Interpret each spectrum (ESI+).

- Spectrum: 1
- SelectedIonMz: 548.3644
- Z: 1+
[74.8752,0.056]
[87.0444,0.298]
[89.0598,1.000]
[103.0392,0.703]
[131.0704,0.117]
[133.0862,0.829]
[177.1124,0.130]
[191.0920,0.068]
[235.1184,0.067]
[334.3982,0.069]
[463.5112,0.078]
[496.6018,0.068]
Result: Likely formula C24H50O12 ([M+NH4]+, ion C24H54NO12+). Likely class: Organooxygen compounds. Eluted at 2.1 min.
Fragment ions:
  235.1184 C10H19O6+
  191.0920 C8H15O5+
  177.1124 C8H17O4+
  133.0862 C6H13O3+
  131.0704 C6H11O3+
  103.0392 C4H7O3+
  89.0598 C4H9O2+
  87.0444 C4H7O2+

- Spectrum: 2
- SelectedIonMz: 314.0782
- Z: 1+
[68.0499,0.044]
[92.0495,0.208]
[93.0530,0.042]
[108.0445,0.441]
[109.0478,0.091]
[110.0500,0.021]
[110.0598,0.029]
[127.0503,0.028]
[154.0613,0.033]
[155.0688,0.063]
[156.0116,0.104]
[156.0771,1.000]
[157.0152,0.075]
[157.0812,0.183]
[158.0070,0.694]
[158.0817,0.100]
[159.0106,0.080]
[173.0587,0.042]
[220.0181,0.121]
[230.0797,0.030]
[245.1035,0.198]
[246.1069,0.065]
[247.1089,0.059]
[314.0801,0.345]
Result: Not annotated. Eluted at 2.6 min.

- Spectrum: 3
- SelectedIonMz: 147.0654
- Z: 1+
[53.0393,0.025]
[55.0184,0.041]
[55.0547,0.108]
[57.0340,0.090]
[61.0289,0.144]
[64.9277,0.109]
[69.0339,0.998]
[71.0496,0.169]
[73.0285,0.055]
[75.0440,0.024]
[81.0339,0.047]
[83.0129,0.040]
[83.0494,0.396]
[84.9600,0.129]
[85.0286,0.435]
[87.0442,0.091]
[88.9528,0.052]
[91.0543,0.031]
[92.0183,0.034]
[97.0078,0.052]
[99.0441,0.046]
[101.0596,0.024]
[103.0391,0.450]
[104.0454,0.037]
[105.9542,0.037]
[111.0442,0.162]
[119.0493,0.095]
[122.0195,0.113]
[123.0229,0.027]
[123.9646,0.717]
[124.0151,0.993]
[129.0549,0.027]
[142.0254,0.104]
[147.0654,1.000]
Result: Ion formula C6H11O4+; adduct and structure open. Eluted at 2.8 min.
Candidates, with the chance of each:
  Isosorbide, OC1COC2C(O)COC12 as [M+H]+ (0.21)
  1,5-anhydro-glucitol, OCC1OCC(O)C(O)C1O as [M+H-H2O]+ (0.08)
  Arabino-2-deoxyhexose, OCC1OC(O)CC(O)C1O as [M+H-H2O]+ (0.07)
  2-[(1R)-1,2-dihydroxyethyl]oxolane-3,4-diol, OCC(O)C1OCC(O)C1O as [M+H-H2O]+ (0.05)
  5-[(1R)-1,2-dihydroxyethyl]oxolane-2,4-diol, OCC(O)C1OC(O)CC1O as [M+H-H2O]+ (0.03)
  other (0.56)
Fragment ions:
  147.0654 precursor
  111.0442 C6H7O2+ (2 H2O lost)
  103.0391 C4H7O3+ (C2H4O lost)
  99.0441 C5H7O2+ (CH4O2 lost)
  87.0442 C4H7O2+ (C2H4O2 lost)
  85.0286 C4H5O2+ (C2H6O2 lost)
  83.0494 C5H7O+ (CH2O2 + H2O lost)
  83.0129 C4H3O2+ (C2H8O2 lost)
  81.0339 C5H5O+ (CH6O3 lost)
  73.0285 C3H5O2+ (C3H6O2 lost)
  71.0496 C4H7O+ (C2H4O3 lost)
  69.0339 C4H5O+ (C2H6O3 lost)
  61.0289 C2H5O2+ (C4H6O2 lost)
  57.0340 C3H5O+ (C3H6O3 lost)
  55.0547 C4H7+ (C2H4O4 lost)
  55.0184 C3H3O+ (C3H8O3 lost)

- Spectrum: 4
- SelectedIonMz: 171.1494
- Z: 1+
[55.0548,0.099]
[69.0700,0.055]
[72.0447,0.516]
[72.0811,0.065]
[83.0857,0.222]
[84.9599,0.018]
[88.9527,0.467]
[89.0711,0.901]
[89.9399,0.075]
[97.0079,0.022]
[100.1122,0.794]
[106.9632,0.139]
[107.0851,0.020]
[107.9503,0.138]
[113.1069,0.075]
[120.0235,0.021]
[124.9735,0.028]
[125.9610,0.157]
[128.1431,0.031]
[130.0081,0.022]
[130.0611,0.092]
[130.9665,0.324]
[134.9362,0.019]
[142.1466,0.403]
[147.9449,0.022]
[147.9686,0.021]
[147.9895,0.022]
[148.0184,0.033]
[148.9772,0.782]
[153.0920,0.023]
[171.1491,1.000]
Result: Likely formula C9H18N2O ([M+H]+, ion C9H19N2O+). Eluted at 2.9 min.
Candidates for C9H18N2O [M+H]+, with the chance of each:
  3-Cyclohexyl-1,1-dimethylurea, CN(C)C(=O)NC1CCCCC1 (0.33)
  1-Cyclohexyl-3-ethylurea, CCNC(=O)NC1CCCCC1 (0.04)
  other (0.63)
Fragment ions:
  171.1491 precursor
  113.1069 C6H13N2+ (C3H6O lost)
  100.1122 C6H14N+ (C3H5NO lost)
  89.0711 C3H9N2O+ (C6H10 lost)
  83.0857 C6H11+ (C3H8N2O lost)
  72.0811 C4H10N+ (C5H9NO lost)
  72.0447 C3H6NO+ (C6H13N lost)
  69.0700 C5H9+
  55.0548 C4H7+

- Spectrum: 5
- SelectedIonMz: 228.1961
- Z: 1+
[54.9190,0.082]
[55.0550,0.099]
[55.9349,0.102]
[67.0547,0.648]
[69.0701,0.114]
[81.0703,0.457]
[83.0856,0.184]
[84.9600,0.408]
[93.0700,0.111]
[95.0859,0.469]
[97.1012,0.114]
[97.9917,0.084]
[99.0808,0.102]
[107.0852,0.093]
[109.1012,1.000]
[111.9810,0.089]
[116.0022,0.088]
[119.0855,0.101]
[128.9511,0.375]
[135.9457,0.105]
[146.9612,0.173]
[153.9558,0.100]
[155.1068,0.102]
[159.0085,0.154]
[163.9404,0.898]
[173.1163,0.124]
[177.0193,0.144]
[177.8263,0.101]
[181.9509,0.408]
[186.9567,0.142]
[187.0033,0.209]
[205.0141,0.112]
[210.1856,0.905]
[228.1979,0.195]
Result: Ion formula C13H26NO2+; adduct and structure open. Eluted at 2.9 min.
Fragment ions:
  228.1979 precursor
  210.1856 C13H24NO+ (H2O lost)
  155.1068 C9H15O2+ (C4H11N lost)
  119.0855 C9H11+
  109.1012 C8H13+
  107.0852 C8H11+
  99.0808 C6H11O+
  97.1012 C7H13+
  95.0859 C7H11+
  93.0700 C7H9+
  83.0856 C6H11+
  81.0703 C6H9+
  69.0701 C5H9+
  67.0547 C5H7+
  55.0550 C4H7+

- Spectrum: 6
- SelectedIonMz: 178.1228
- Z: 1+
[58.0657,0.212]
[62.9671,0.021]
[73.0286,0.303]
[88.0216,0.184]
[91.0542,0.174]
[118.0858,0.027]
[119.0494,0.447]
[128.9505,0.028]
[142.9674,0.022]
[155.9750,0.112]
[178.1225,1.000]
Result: Ion formula C11H16NO+; adduct and structure open. Eluted at 3.0 min.
Candidates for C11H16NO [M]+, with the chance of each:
  trimethyl(phenacyl)azanium, C[N+](C)(C)CC(=O)c1ccccc1 (0.40)
  (2-formylphenyl)methyl-trimethylazanium, C[N+](C)(C)Cc1ccccc1C=O (0.14)
  (3-formylphenyl)methyl-trimethylazanium, C[N+](C)(C)Cc1cccc(C=O)c1 (0.10)
  (4-formylphenyl)methyl-trimethylazanium, C[N+](C)(C)Cc1ccc(C=O)cc1 (0.03)
  other (0.33)
Fragment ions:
  178.1225 precursor
  119.0494 C8H7O+ (C3H9N lost)
  91.0542 C7H7+ (C4H9NO lost)
  58.0657 C3H8N+

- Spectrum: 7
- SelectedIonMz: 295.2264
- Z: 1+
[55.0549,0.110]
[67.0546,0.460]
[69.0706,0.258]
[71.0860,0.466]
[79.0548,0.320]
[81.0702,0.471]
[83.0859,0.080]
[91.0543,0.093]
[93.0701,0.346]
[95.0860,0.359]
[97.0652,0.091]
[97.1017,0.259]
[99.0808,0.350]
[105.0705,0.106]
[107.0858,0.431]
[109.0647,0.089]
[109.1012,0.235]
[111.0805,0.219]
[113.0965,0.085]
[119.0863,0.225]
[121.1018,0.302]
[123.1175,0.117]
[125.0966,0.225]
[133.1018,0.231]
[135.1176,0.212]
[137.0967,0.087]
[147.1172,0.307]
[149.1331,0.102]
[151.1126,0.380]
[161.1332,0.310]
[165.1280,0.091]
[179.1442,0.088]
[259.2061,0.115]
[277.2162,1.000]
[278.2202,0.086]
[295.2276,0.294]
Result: Ion formula C18H31O3+; adduct and structure open. Eluted at 3.1 min.
Fragment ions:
  295.2276 precursor
  277.2162 C18H29O2+ (H2O lost)
  259.2061 C18H27O+ (2 H2O lost)
  179.1442 C12H19O+
  165.1280 C11H17O+
  161.1332 C12H17+
  151.1126 C10H15O+
  149.1331 C11H17+
  147.1172 C11H15+
  137.0967 C9H13O+
  135.1176 C10H15+
  133.1018 C10H13+
  125.0966 C8H13O+
  123.1175 C9H15+
  121.1018 C9H13+
  119.0863 C9H11+
  113.0965 C7H13O+
  111.0805 C7H11O+
  109.1012 C8H13+
  109.0647 C7H9O+
  107.0858 C8H11+
  105.0705 C8H9+
  99.0808 C6H11O+
  97.1017 C7H13+
  97.0652 C6H9O+
  95.0860 C7H11+
  93.0701 C7H9+
  91.0543 C7H7+
  83.0859 C6H11+
  81.0702 C6H9+
  79.0548 C6H7+
  71.0860 C5H11+
  69.0706 C5H9+
  67.0546 C5H7+
  55.0549 C4H7+

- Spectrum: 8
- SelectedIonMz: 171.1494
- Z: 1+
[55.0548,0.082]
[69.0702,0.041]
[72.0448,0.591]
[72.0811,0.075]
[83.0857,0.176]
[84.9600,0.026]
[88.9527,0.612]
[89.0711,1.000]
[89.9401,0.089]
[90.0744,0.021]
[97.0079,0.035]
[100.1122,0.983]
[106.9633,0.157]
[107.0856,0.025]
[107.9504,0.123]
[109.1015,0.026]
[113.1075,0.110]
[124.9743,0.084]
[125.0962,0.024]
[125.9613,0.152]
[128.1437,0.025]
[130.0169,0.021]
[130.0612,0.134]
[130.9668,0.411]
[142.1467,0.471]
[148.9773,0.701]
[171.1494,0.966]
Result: Likely formula C9H18N2O ([M+H]+, ion C9H19N2O+). Eluted at 3.1 min.
Candidates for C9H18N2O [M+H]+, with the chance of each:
  3-Cyclohexyl-1,1-dimethylurea, CN(C)C(=O)NC1CCCCC1 (0.33)
  1-Cyclohexyl-3-ethylurea, CCNC(=O)NC1CCCCC1 (0.04)
  other (0.63)
Fragment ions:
  171.1494 precursor
  113.1075 C6H13N2+ (C3H6O lost)
  100.1122 C6H14N+ (C3H5NO lost)
  89.0711 C3H9N2O+ (C6H10 lost)
  83.0857 C6H11+ (C3H8N2O lost)
  72.0811 C4H10N+ (C5H9NO lost)
  72.0448 C3H6NO+ (C6H13N lost)
  69.0702 C5H9+
  55.0548 C4H7+

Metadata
Source given for the study: environmental samples
Mass spectrometer: Q Exactive
Preparation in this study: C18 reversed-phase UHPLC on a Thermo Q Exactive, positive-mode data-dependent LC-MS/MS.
Sample: method: C18 reversed-phase UHPLC, Q Exactive, positive mode
Dataset: EMP 500 Metabolomics
Tags: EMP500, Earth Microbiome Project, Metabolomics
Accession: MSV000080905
